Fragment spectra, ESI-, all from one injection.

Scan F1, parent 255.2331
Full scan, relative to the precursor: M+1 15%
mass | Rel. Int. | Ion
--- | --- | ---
59.0135 | 15 | C2H3O2-
66.0925 | 1 | 
108.1107 | 1 | 
126.9665 | 1 | 
165.0287 | 1 | 
219.8448 | 4 | 
255.2325 | 100 | C16H31O2- precursor
-> Composition C16H31O2-; not identified further. (p = 0.93). RT = 238 s CE 35.

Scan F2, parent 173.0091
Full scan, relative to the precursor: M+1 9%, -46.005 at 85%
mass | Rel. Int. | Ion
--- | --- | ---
65.8995 | 7 | 
81.0747 | 6 | 
85.0291 | 100 | C4H5O2-
94.0298 | 7 | 
111.0082 | 11 | C5H3O3-
129.0191 | 11 | C5H5O4-
153.1938 | 7 | 
-> Composition C6H5O6-; not identified further. Class: Carboxylic acids and derivatives. (p = 1.00). RT = 242 s CE 35.

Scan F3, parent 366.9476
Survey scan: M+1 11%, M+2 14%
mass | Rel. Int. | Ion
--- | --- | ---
57.0341 | 5 | C3H5O-
59.0134 | 3 | 
83.1019 | 3 | 
90.0554 | 3 | 
101.0240 | 77 | C4H5O3-
102.0270 | 3 | 
145.0138 | 100 | C5H5O5-
146.0170 | 5 | 
161.1813 | 2 | 
182.9695 | 10 | C3H4O7P-
185.0237 | 3 | 
194.8390 | 2 | 
219.2324 | 3 | 
256.9021 | 10 | 
-> C6H9O14P2- fits the precursor and fragments; [M-H]- of C6H10O14P2. Structure not assigned. RT = 245 s CE 35.

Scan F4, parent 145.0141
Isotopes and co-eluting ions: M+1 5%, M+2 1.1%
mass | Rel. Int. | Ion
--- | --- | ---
57.0343 | 12 | C3H5O-
59.0135 | 4 | C2H3O2-
73.0292 | 17 | C3H5O2-
83.0135 | 6 | C4H3O2-
101.0240 | 100 | C4H5O3-
145.0137 | 5 | C5H5O5- precursor
-> Composition C5H5O5-; not identified further. (p = 0.99). RT = 237 s CE 35.

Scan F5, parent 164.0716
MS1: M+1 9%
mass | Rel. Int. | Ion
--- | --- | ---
59.8870 | 5 | 
60.0416 | 4 | 
72.0087 | 54 | C2H2NO2-
91.0548 | 9 | C7H7-
122.9759 | 4 | 
147.0447 | 100 | C9H7O2-
164.0712 | 40 | C9H10NO2- precursor
-> [M-H]- of C9H11NO2: Phenylalanine, NC(Cc1ccccc1)C(=O)O. Class: Carboxylic acids and derivatives. (p = 0.97). RT = 245 s CE 35.
Possible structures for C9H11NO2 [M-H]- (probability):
- Phenylalanine, NC(Cc1ccccc1)C(=O)O: 0.97
- not listed: 0.03

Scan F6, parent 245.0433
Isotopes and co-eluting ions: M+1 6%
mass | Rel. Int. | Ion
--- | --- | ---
57.8920 | 3 | 
59.0135 | 55 | C2H3O2-
66.0525 | 2 | 
68.8835 | 2 | 
78.9587 | 100 | O3P-
79.1145 | 3 | 
84.9383 | 5 | 
96.9692 | 11 | H2O4P-
100.9332 | 39 | 
101.0239 | 6 | C4H5O3-
116.9281 | 3 | 
129.9121 | 2 | 
145.0137 | 4 | 
152.9954 | 63 | C3H6O5P-
156.9593 | 8 | 
171.0061 | 26 | C3H8O6P-
171.7877 | 2 | 
245.0425 | 44 | C6H14O8P- precursor
-> Composition C6H14O8P-; not identified further. (p = 0.97). RT = 245 s CE 35.

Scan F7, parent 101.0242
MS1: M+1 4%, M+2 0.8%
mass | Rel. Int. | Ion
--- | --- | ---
57.0342 | 11 | C3H5O-
59.0135 | 100 | C2H3O2-
60.0169 | 8 | 
62.0396 | 6 | 
85.0791 | 6 | 
101.0237 | 9 | C4H5O3- precursor
-> Likely formula C4H6O3 ([M-H]-, ion C4H5O3-). (p = 0.95). RT = 243 s CE 35.
Possible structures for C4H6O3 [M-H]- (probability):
- 3-hydroxybut-3-enoic Acid, C=C(O)CC(=O)O: 0.10
- Acetic anhydride, CC(=O)OC(C)=O: 0.04
- not listed: 0.86

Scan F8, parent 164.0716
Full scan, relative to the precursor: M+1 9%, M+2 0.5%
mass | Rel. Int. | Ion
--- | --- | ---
55.0107 | 5 | 
72.0087 | 46 | C2H2NO2-
91.0550 | 10 | C7H7-
147.0447 | 100 | C9H7O2-
164.0714 | 35 | C9H10NO2- precursor
-> [M-H]- of C9H11NO2: Phenylalanine, NC(Cc1ccccc1)C(=O)O. Class: Carboxylic acids and derivatives. (p = 0.97). RT = 239 s CE 35.
Possible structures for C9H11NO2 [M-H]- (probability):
- Phenylalanine, NC(Cc1ccccc1)C(=O)O: 0.97
- not listed: 0.03

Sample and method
Source: Vibrio cholerae
Instrument: Thermo Fusion Orbitrap
Strain: N16961 background
Material: bacterial cells
Genotype: wild type
Method: hilic neg
Sample metadata: sample source: Bacterial origin
Data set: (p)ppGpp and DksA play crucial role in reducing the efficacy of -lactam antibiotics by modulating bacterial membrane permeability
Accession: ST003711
